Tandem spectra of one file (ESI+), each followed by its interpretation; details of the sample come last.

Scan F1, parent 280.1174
69.0334=362 = C4H5O+
105.0696=410 = C8H9+
107.0489=577 = C7H7O+
129.0544=493 = C6H9O3+
131.0854=261 = C10H11+
133.0645=579 = C9H9O+
148.0390=354 = C8H6NO2+
149.0230=346 = C8H5O3+
151.0750=350 = C9H11O2+
159.0799=353 = C11H11O+
161.0592=1000 = C10H9O2+
161.0955=287 = C11H13O+
176.0702=597 = C10H10NO2+
177.0542=270 = C10H9O3+
179.0699=732 = C10H11O3+
187.0752=391 = C12H11O2+ (loss of C2H7NO3)
202.0862=274 = C12H12NO2+ (loss of C2H6O3)
208.0965=938 = C11H14NO3+ (loss of C3H4O2)
Composition C14H18NO5+; not identified further. Confidence 0.99. Retention 260 s.
Possible structures (probability): C=C1C(O)C2(C(=O)N1OC)C(=CCC)C=CC(=O)C2O as [M+H]+, p=32% | CCC=C1C=CC(=O)C(O)C12C(=O)N(OC)C1(C)OC21 as [M+H]+, p=8% | CC=CC1C=CC(=O)C(O)C12C(=O)N(OC)C(C)(O)C2O as [M+H-H2O]+, p=4% | none of these, p=56%

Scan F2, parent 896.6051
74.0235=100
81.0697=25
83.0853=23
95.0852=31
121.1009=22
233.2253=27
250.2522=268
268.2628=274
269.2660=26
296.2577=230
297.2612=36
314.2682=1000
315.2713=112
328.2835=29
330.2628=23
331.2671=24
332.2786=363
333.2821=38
Unassigned. Retention 296 s.

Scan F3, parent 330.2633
67.0542=77 = C5H7+
74.0235=81 = C2H4NO2+
81.0697=138 = C6H9+
83.0853=84 = C6H11+
85.1010=132 = C6H13+
95.0853=123 = C7H11+
109.1010=131 = C8H13+
113.0958=195 = C7H13O+
121.1008=156
135.1166=75 = C10H15+
266.2473=1000 = C17H32NO+ (loss of CH2O2 + H2O)
267.2516=102
277.2162=87 = C18H29O2+ (loss of 2 H2O + NH3)
284.2578=850 = C17H34NO2+ (loss of CH2O2)
285.2615=84
312.2524=266 = C18H34NO3+ (loss of H2O)
312.2892=124
330.2629=929 = C18H36NO4+ (precursor)
Composition C18H36NO4+; not identified further. Confidence 1.00. Retention 308 s.

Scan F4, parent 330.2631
56.0497=156 = C3H6N+
67.0542=146 = C5H7+
74.0235=284 = C2H4NO2+
81.0697=227 = C6H9+
82.0650=123 = C5H8N+
95.0854=274 = C7H11+
100.0391=193 = C4H6NO2+
109.1010=196 = C8H13+
121.1010=123
133.1009=125 = C10H13+
248.2367=377 = C17H30N+ (loss of CH6O4)
250.2523=234 = C17H32N+ (loss of CH4O4)
266.2473=768 = C17H32NO+ (loss of CH2O2 + H2O)
268.2630=161 = C17H34NO+ (loss of CH2O3)
284.2580=259 = C17H34NO2+ (loss of CH2O2)
294.2420=529 = C18H32NO2+ (loss of 2 H2O)
312.2525=1000 = C18H34NO3+ (loss of H2O)
330.2624=360 = C18H36NO4+ (precursor)
C18H36NO4+; most likely C18H35NO4 as [M+H]+. No structure assigned. Confidence 0.84. Retention 287 s.

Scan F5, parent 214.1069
57.0701=101 = C4H9+
67.0543=24
69.0698=25
81.0698=72 = C6H9+
83.0853=29
85.0646=86 = C5H9O+
86.0962=37
88.0755=61 = C4H10NO+
95.0854=109 = C7H11+
102.0184=24
109.1010=27
149.9401=32
161.1321=54
172.0965=1000 = C8H14NO3+ (loss of C2H2O)
173.1002=45
179.1427=32
196.0961=36
214.1068=204 = C10H16NO4+ (precursor)
Composition C10H16NO4+; not identified further. Confidence 1.00. Retention 263 s.

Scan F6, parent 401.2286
177.0518=28 = C8H10NaO3+
193.0466=10
247.1662=420 = C14H24NaO2+
248.1697=40
401.2287=1000 = C22H34NaO5+ (precursor)
C22H34NaO5+; most likely C22H34O5 as [M+Na]+. No structure assigned. Likely class: Prenol lipids. Confidence 1.00. Retention 279 s.
Possible structures for C22H34O5 [M+Na]+ (probability): Tricycloalternarene 7b, COC1CCC2=C(CC3C(C(C)CCC(O)C(C)(C)O)=CCC3(C)O2)C1=O, p=9% | Tricycloalternarene 7a, COC1CCC(=O)C2=C1OC1(C)CC=C(C(C)CCC(O)C(C)(C)O)C1C2, p=7% | none of these, p=84%

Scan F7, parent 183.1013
113.9634=20
123.0437=118 = C7H7O2+ (loss of C3H8O)
141.0542=1000 = C7H9O3+ (loss of C3H6)
142.0578=52
165.0905=134 = C10H13O2+ (loss of H2O)
183.1011=493 = C10H15O3+ (precursor)
C10H15O3+; most likely C10H14O3 as [M+H]+. No structure assigned. Confidence 0.97. Retention 287 s.
Possible structures for C10H14O3 [M+H]+ (probability): CC1CCC2=C(CC(O)CC2=O)O1 (in silico), p=6% | CC1CCC2=C(O1)C(O)CCC2=O (in silico), p=6% | CC(C)C1CC2=C(OCCO2)C1=O, p=3% | Phomopone A, CC1CCC2=C(CCC(O)C2=O)O1, p=3% | CC1CC(O)C2=C(CCCC2=O)O1 (in silico), p=3% | none of these, p=79%

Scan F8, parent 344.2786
67.0542=191 = C5H7+
81.0697=242 = C6H9+
88.0391=651 = C3H6NO2+
95.0490=323 = C6H7O+
95.0854=278 = C7H11+
109.1010=455 = C8H13+
123.0438=332 = C7H7O2+
133.1010=168 = C10H13+
145.1010=231 = C11H13+
147.1166=196 = C11H15+
155.0700=168 = C8H11O3+
187.1477=323 = C14H19+
189.1635=433 = C14H21+
262.2524=595 = C18H32N+ (loss of CH6O4)
280.2627=576 = C18H34NO+ (loss of CH2O2 + H2O)
308.2577=404 = C19H34NO2+ (loss of 2 H2O)
326.2680=1000 = C19H36NO3+ (loss of H2O)
344.2789=235 = C19H38NO4+ (precursor)
Composition C19H38NO4+; not identified further. Confidence 1.00. Retention 286 s.

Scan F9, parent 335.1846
95.0489=488 = C6H7O+
121.1010=369
123.0437=775 = C7H7O2+
155.0699=364 = C8H11O3+
161.0958=326 = C11H13O+
163.1113=924 = C11H15O+
175.1113=317 = C12H15O+
181.1219=684 = C11H17O2+
225.1267=205 = C16H17O+
239.1424=293 = C17H19O+ (loss of C2H8O4)
249.1267=182 = C18H17O+ (loss of CH10O4)
257.0803=818
257.1530=463 = C17H21O2+ (loss of C2H6O3)
267.1373=536 = C18H19O2+ (loss of CH8O3)
285.1478=573 = C18H21O3+ (loss of CH6O2)
303.1583=226 = C18H23O4+ (loss of CH4O)
317.1739=509 = C19H25O4+ (loss of H2O)
335.1835=1000 = C19H27O5+ (precursor)
C19H27O5+; most likely C19H26O5 as [M+H]+. No structure assigned. Confidence 0.94. Retention 280 s.
Possible structures for C19H26O5 [M+H]+ (probability): Methyl nortricycloalternarate, COC(=O)CCC(C)C1=CCC2(C)OC3=C(CC12)C(=O)CCC3O, p=6% | COC1CCC(=O)C2=C1OC1(C)CC=C(C(C)CCC(=O)O)C1C2 (in silico), p=4% | none of these, p=90%

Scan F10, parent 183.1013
72.0807=63
100.0755=60
111.0438=51 = C6H7O2+ (loss of C4H8O)
113.9634=166
123.0438=116 = C7H7O2+ (loss of C3H8O)
125.0595=110 = C7H9O2+ (loss of C3H6O)
131.9740=100
139.0751=146 = C8H11O2+ (loss of C2H4O)
141.0543=1000 = C7H9O3+ (loss of C3H6)
141.9583=42
142.0494=45
142.0581=44
142.0858=42
154.9899=45
159.9688=67
165.0906=157 = C10H13O2+ (loss of H2O)
167.0699=84 = C9H11O3+ (loss of CH4)
183.1012=926 = C10H15O3+ (precursor)
Composition C10H15O3+; not identified further. May be an in-source fragment. Confidence 1.00. Retention 309 s.

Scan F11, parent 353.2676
67.0542=735 = C5H7+
79.0540=202 = C6H7+
81.0697=1000 = C6H9+
93.0697=385 = C7H9+
95.0853=811 = C7H11+
107.0853=340 = C8H11+
109.1010=439 = C8H13+
121.1009=376
123.1165=295 = C9H15+
131.0852=187 = C10H11+
135.1165=384 = C10H15+
149.1321=294 = C11H17+
163.1477=197 = C12H19+
173.1321=198 = C13H17+
243.2103=308 = C18H27+
261.2207=922 = C18H29O+ (loss of C3H8O3)
335.2569=206 = C21H35O3+ (loss of H2O)
353.2679=416 = C21H37O4+ (precursor)
[M+H]+ of MG 18:3, C21H36O4. Confidence 0.93. Retention 312 s.

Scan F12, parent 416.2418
84.0442=406 = C4H6NO+
102.0548=330 = C4H8NO2+
105.0697=249 = C8H9+
152.0339=490 = C7H6NO3+
159.1165=285 = C12H15+
166.0859=339 = C9H12NO2+
170.0445=438 = C7H8NO4+
173.1321=457 = C13H17+
188.0549=1000 = C7H10NO5+
201.1633=283 = C15H21+
210.1121=706 = C11H16NO3+
227.1788=289 = C17H23+
229.1946=418 = C17H25+
336.1950=248 = C22H26NO2+ (loss of C2H8O3)
370.2368=682 = C23H32NO3+ (loss of CH2O2)
380.2210=416 = C24H30NO3+ (loss of 2 H2O)
398.2301=539
416.2429=515 = C24H34NO5+ (precursor)
C24H34NO5+; most likely C24H33NO5 as [M+H]+. No structure assigned. Confidence 0.99. Retention 305 s.

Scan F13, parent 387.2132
163.0361=22 = C7H8NaO3+
221.0804=17
247.1663=523 = C14H24NaO2+
248.1697=50
387.2132=1000 = C21H32NaO5+ (precursor)
C21H32NaO5+; most likely C21H32O5 as [M+Na]+. No structure assigned. Confidence 0.98. Retention 275 s.
Possible structures for C21H32O5 [M+Na]+ (probability): Talarolutin B, CC1CC(=O)C2=C(O1)OC1(C)CCC3C(C)(C)C(O)CC(O)C3(C)C1C2, p=22% | Tricycloalternarene 6a, CC(CCC(O)C(C)(C)O)C1=CCC2(C)OC3=C(CC12)C(=O)CCC3O, p=11% | Tricycloalternarene E, CC(CO)CCCC(C)C1=CCC2(C)OC3=C(CC12O)C(=O)C(O)CC3, p=11% | Tricycloalternarene 6b, CC(CCC(O)C(C)(C)O)C1=CCC2(C)OC3=C(CC12)C(=O)C(O)CC3, p=8% | none of these, p=48%

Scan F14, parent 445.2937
109.0630=28
121.0629=30
123.0785=31
219.1738=44 = C15H23O+
267.1738=42 = C19H23O+
295.2049=49 = C21H27O+
313.2154=205 = C21H29O2+
341.2105=65 = C22H29O3+
351.2317=27
390.0699=57
391.2622=141 = C27H35O2+ (loss of 3 H2O)
404.2027=70
409.2727=1000 = C27H37O3+ (loss of 2 H2O)
410.2759=183
427.0580=55
427.2830=256 = C27H39O4+ (loss of H2O)
428.2860=47
445.2943=422 = C27H41O5+ (precursor)
C27H41O5+; most likely C27H40O5 as [M+H]+. No structure assigned. Confidence 0.92. Retention 284 s.

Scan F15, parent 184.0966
67.0542=41 = C5H7+
72.0807=52 = C4H10N+
81.0698=104 = C6H9+
84.9595=49
93.0697=32
100.0755=38
121.1010=104
123.0437=84 = C7H7O2+ (loss of C2H7NO)
123.1166=33
125.0595=148 = C7H9O2+ (loss of C2H5NO)
139.0751=173 = C8H11O2+ (loss of CH3NO)
141.0544=1000 = C7H9O3+ (loss of C2H5N)
142.0581=154
165.0907=99
166.0837=36
167.0699=112 = C9H11O3+ (loss of NH3)
167.1064=66
184.0952=454 = C9H14NO3+ (precursor)
Composition C9H14NO3+; not identified further. Confidence 0.99. Retention 280 s.

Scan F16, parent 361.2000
95.0490=439 = C6H7O+
95.0853=329 = C7H11+
121.1010=233
123.0438=910 = C7H7O2+
141.0544=276 = C7H9O3+
145.1009=278 = C11H13+
147.1165=295 = C11H15+
175.1478=237 = C13H19+
201.0906=188 = C13H13O2+
203.1426=500 = C14H19O+
221.1527=229 = C14H21O2+
279.1736=270 = C20H23O+ (loss of CH6O4)
297.1840=454 = C20H25O2+ (loss of CH2O2 + H2O)
307.1683=229 = C21H23O2+ (loss of 3 H2O)
315.1945=429 = C20H27O3+ (loss of CH2O2)
325.1790=637 = C21H25O3+ (loss of 2 H2O)
343.1894=1000 = C21H27O4+ (loss of H2O)
361.1992=467 = C21H29O5+ (precursor)
Composition C21H29O5+; not identified further. Likely class: Prenol lipids. Confidence 1.00. Retention 279 s.

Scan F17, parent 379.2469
95.0489=510 = C6H7O+
109.1009=323 = C8H13+
119.0853=216 = C9H11+
121.1008=389
123.0437=704 = C7H7O2+
125.0594=156 = C7H9O2+
145.1008=237 = C11H13+
147.1165=206 = C11H15+
155.0699=460 = C8H11O3+
187.1477=331 = C14H19+
189.1633=738 = C14H21+
225.1270=195
235.1321=232 = C14H19O3+
263.1637=161 = C16H23O3+
293.1893=208 = C21H25O+ (loss of CH10O4)
311.1997=310 = C21H27O2+ (loss of CH8O3)
343.2256=1000 = C22H31O3+ (loss of 2 H2O)
361.2366=601 = C22H33O4+ (loss of H2O)
Composition C22H35O5+; not identified further. Likely class: Prenol lipids. Confidence 1.00. Retention 290 s.

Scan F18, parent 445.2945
99.0439=71 = C5H7O2+
107.0853=62 = C8H11+
109.1009=77 = C8H13+
121.1009=116
133.1007=54 = C10H13+
147.1165=93 = C11H15+
157.1008=162 = C12H13+
159.1164=96 = C12H15+
175.1115=62 = C12H15O+
197.1322=55 = C15H17+
253.1945=513 = C19H25+
254.1979=59
271.2050=1000 = C19H27O+
272.2084=109
404.2032=185
409.2725=83 = C27H37O3+ (loss of 2 H2O)
427.2832=84 = C27H39O4+ (loss of H2O)
445.2931=271 = C27H41O5+ (precursor)
Composition C27H41O5+; not identified further. Likely class: Steroids and steroid derivatives. Confidence 1.00. Retention 299 s.

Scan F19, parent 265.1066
81.0696=76 = C6H9+
83.0490=236 = C5H7O+
95.0854=82 = C7H11+
109.1011=88 = C8H13+
131.0853=63 = C10H11+
135.0439=79 = C8H7O2+
139.0387=1000 = C7H7O3+
159.0800=99 = C11H11O+
168.0777=79
177.0907=72 = C11H13O2+ (loss of C3H4O3)
188.0826=57
191.1066=117 = C12H15O2+ (loss of C2H2O3)
203.1063=877 = C13H15O2+ (loss of CH2O3)
204.1104=52
219.1005=108 = C13H15O3+ (loss of CH2O2)
247.0960=455 = C14H15O4+ (loss of H2O)
247.1683=92
265.1066=893 = C14H17O5+ (precursor)
Composition C14H17O5+; not identified further. Confidence 1.00. Retention 262 s.

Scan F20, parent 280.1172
105.0696=373 = C8H9+
131.0853=229 = C10H11+
133.0645=545 = C9H9O+
148.0389=388 = C8H6NO2+
148.0754=230 = C9H10NO+
149.0230=283 = C8H5O3+
151.0748=308 = C9H11O2+
159.0799=310 = C11H11O+
161.0593=1000 = C10H9O2+
161.0959=296 = C11H13O+
176.0701=487 = C10H10NO2+
177.0540=231 = C10H9O3+
179.0698=635 = C10H11O3+
187.0749=384 = C12H11O2+ (loss of C2H7NO3)
192.0649=221 = C10H10NO3+ (loss of C4H8O2)
202.0858=243 = C12H12NO2+ (loss of C2H6O3)
208.0963=893 = C11H14NO3+ (loss of C3H4O2)
280.1179=243 = C14H18NO5+ (precursor)
Composition C14H18NO5+; not identified further. Confidence 0.99. Retention 271 s.
Possible structures (probability): C=C1C(O)C2(C(=O)N1OC)C(=CCC)C=CC(=O)C2O as [M+H]+, p=32% | CCC=C1C=CC(=O)C(O)C12C(=O)N(OC)C1(C)OC21 as [M+H]+, p=8% | CC=CC1C=CC(=O)C(O)C12C(=O)N(OC)C(C)(O)C2O as [M+H-H2O]+, p=4% | none of these, p=56%

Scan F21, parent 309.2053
67.0542=273 = C5H7+
71.0855=485 = C5H11+
81.0697=464 = C6H9+
83.0854=404 = C6H11+
93.0698=402 = C7H9+
95.0854=361 = C7H11+
99.0803=512 = C6H11O+
109.0646=689 = C7H9O+
135.1166=566 = C10H15+
137.0595=1000 = C8H9O2+
179.1061=285 = C11H15O2+
212.9716=384
226.9509=338
230.9820=511
268.2630=597
273.1845=428 = C18H25O2+ (loss of 2 H2O)
291.1951=790 = C18H27O3+ (loss of H2O)
309.2044=598 = C18H29O4+ (precursor)
Ion formula probably C18H29O4+. Confidence 0.81. Retention 308 s.

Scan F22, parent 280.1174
105.0697=431 = C8H9+
131.0853=253 = C10H11+
133.0645=621 = C9H9O+
135.0803=229 = C9H11O+
148.0390=453 = C8H6NO2+
149.0231=304 = C8H5O3+
151.0750=360 = C9H11O2+
159.0802=349 = C11H11O+
161.0594=969 = C10H9O2+
161.0956=291 = C11H13O+
176.0702=686 = C10H10NO2+
177.0544=240 = C10H9O3+
179.0700=683 = C10H11O3+
187.0751=373 = C12H11O2+ (loss of C2H7NO3)
189.0915=230 = C12H13O2+ (loss of C2H5NO3)
192.0652=321 = C10H10NO3+ (loss of C4H8O2)
202.0858=289 = C12H12NO2+ (loss of C2H6O3)
208.0965=1000 = C11H14NO3+ (loss of C3H4O2)
Composition C14H18NO5+; not identified further. Confidence 0.99. Retention 282 s.
Possible structures (probability): C=C1C(O)C2(C(=O)N1OC)C(=CCC)C=CC(=O)C2O as [M+H]+, p=32% | CCC=C1C=CC(=O)C(O)C12C(=O)N(OC)C1(C)OC21 as [M+H]+, p=8% | CC=CC1C=CC(=O)C(O)C12C(=O)N(OC)C(C)(O)C2O as [M+H-H2O]+, p=4% | none of these, p=56%

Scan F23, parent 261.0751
81.0697=13 = C6H9+
95.0853=13
121.1008=12
149.0957=15
161.1319=12
177.0906=218 = C11H13O2+ (loss of C3O3)
178.0938=11
187.0750=48 = C12H11O2+ (loss of C2H2O3)
191.0697=14 = C11H11O3+ (loss of C3H2O2)
205.0855=211 = C12H13O3+ (loss of C2O2)
206.0888=13
215.0697=37 = C13H11O3+ (loss of CH2O2)
216.0172=12
217.0856=23 = C13H13O3+ (loss of CO2)
219.0647=68 = C12H11O4+ (loss of C2H2O)
233.0803=48 = C13H13O4+ (loss of CO)
243.0647=44 = C14H11O4+ (loss of H2O)
261.0752=1000 = C14H13O5+ (precursor)
C14H13O5+; most likely C14H12O5 as [M+H]+. No structure assigned. Confidence 0.70. Retention 291 s.
Possible structures for C14H12O5 [M+H]+ (probability): COc1cc(O)c2c(=O)oc3c(c2c1)C(=O)CC3C, p=5% | 1-deoxyrubralactone, COc1cc(O)c2c(=O)oc3c(c2c1)C(C)CC3=O, p=5% | 6-hydroxy-2,3,8-trimethyl-4-oxochromene-5,7-dicarbaldehyde, Cc1oc2c(C)c(C=O)c(O)c(C=O)c2c(=O)c1C, p=4% | none of these, p=86%

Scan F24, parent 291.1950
69.0698=89 = C5H9+
79.0541=117 = C6H7+
81.0697=155 = C6H9+
83.0853=110 = C6H11+
93.0697=135 = C7H9+
95.0853=138 = C7H11+
107.0489=409 = C7H7O+
109.0646=429 = C7H9O+
119.0853=95 = C9H11+
125.0958=127 = C8H13O+
133.1009=110 = C10H13+
137.0595=688 = C8H9O2+
157.1008=89 = C12H13+
161.0957=207 = C11H13O+
163.1113=639 = C11H15O+
177.1270=513 = C12H17O+
273.1843=325 = C18H25O2+ (loss of H2O)
291.1948=1000 = C18H27O3+ (precursor)
Composition C18H27O3+; not identified further. Confidence 1.00. Retention 310 s.

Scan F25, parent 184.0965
67.0542=59 = C5H7+
72.0807=129 = C4H10N+
81.0697=194 = C6H9+
83.0489=62 = C5H7O+
84.9595=91
93.0697=54 = C7H9+ (loss of C2H5NO3)
100.0754=88 = C5H10NO+ (loss of C4H4O2)
121.1009=200
123.0438=56 = C7H7O2+ (loss of C2H7NO)
123.1165=71
125.0594=289 = C7H9O2+ (loss of C2H5NO)
139.0751=364 = C8H11O2+ (loss of CH3NO)
141.0542=109 = C7H9O3+ (loss of C2H5N)
165.0907=54
166.0852=93 = C9H12NO2+ (loss of H2O)
167.0698=217 = C9H11O3+ (loss of NH3)
167.1062=145
184.0960=1000 = C9H14NO3+ (precursor)
C9H14NO3+; most likely C9H13NO3 as [M+H]+. No structure assigned. Confidence 0.92. Retention 268 s.
Possible structures for C9H13NO3 [M+H]+ (probability): 3-Aipta, CC(=O)C1=C(O)C(C(C)C)NC1=O, p=20% | none of these, p=80%

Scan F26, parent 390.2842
57.0701=104 = C4H9+
71.0854=145 = C5H11+
74.0235=108 = C2H4NO2+
81.0697=69 = C6H9+
95.0854=67 = C7H11+
109.1006=45 = C8H13+
149.0230=1000 = C8H5O3+
167.0334=117 = C8H7O4+
248.2368=165 = C17H30N+
266.2474=141 = C17H32NO+
283.2447=55
294.2418=112 = C18H32NO2+ (loss of C2H8O4)
312.2524=432 = C18H34NO3+ (loss of C2H6O3)
313.2549=55
329.2505=73
330.2623=140 = C18H36NO4+ (loss of C2H4O2)
372.2739=72 = C20H38NO5+ (loss of H2O)
390.2831=72 = C20H40NO6+ (precursor)
C20H40NO6+; most likely C20H39NO6 as [M+H]+. No structure assigned. Confidence 0.98. Retention 265 s.

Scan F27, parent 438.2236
70.0651=7
81.0698=10 = C6H9+
93.0700=6
124.9520=9
181.9733=8
199.1321=21 = C11H19O3+
199.9839=13
210.0368=57 = C7H9NNaO5+
238.1410=16 = C11H21NNaO3+
269.1882=11
378.2601=64
379.2660=9
394.1976=187 = C22H29NNaO4+ (loss of C2H4O)
395.2008=32
420.2112=9
438.2245=1000 = C24H33NNaO5+ (precursor)
C24H33NNaO5+; most likely C24H33NO5 as [M+Na]+. No structure assigned. Confidence 0.90. Retention 293 s.

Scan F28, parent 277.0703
81.0697=98 = C6H9+
93.0697=103 = C7H9+
95.0853=119
109.1010=98
121.1009=101
203.0697=418 = C12H11O3+ (loss of C2H2O3)
212.9713=162
217.0851=100
226.9507=248
230.9819=83
231.0647=991 = C13H11O4+ (loss of CH2O2)
232.0682=98
235.9872=332
245.0803=137
259.0596=1000 = C14H11O5+ (loss of H2O)
259.0955=260
260.0630=100
277.0690=122 = C14H13O6+ (precursor)
C14H13O6+; most likely C14H12O6 as [M+H]+. No structure assigned. Confidence 0.91. Retention 273 s.

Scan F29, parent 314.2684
67.0542=112 = C5H7+
69.0698=123 = C5H9+
74.0235=487 = C2H4NO2+
81.0697=187 = C6H9+
83.0853=95 = C6H11+
93.0697=68 = C7H9+
95.0853=226 = C7H11+
97.1010=68 = C7H13+
107.0853=66 = C8H11+
109.1009=94 = C8H13+
121.1009=114
135.1165=85 = C10H15+
250.2523=1000 = C17H32N+ (loss of CH2O2 + H2O)
251.2565=96
268.2628=628 = C17H34NO+ (loss of CH2O2)
269.2663=67
296.2575=544 = C18H34NO2+ (loss of H2O)
314.2680=622 = C18H36NO3+ (precursor)
Composition C18H36NO3+; not identified further. Confidence 1.00. Retention 289 s.

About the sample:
Sample origin: Alternaria
Acquired on: Q Exactive
Run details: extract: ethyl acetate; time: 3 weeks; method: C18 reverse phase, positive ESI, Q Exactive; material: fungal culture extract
Dataset: Chemical and Genetic Fungal Diversity
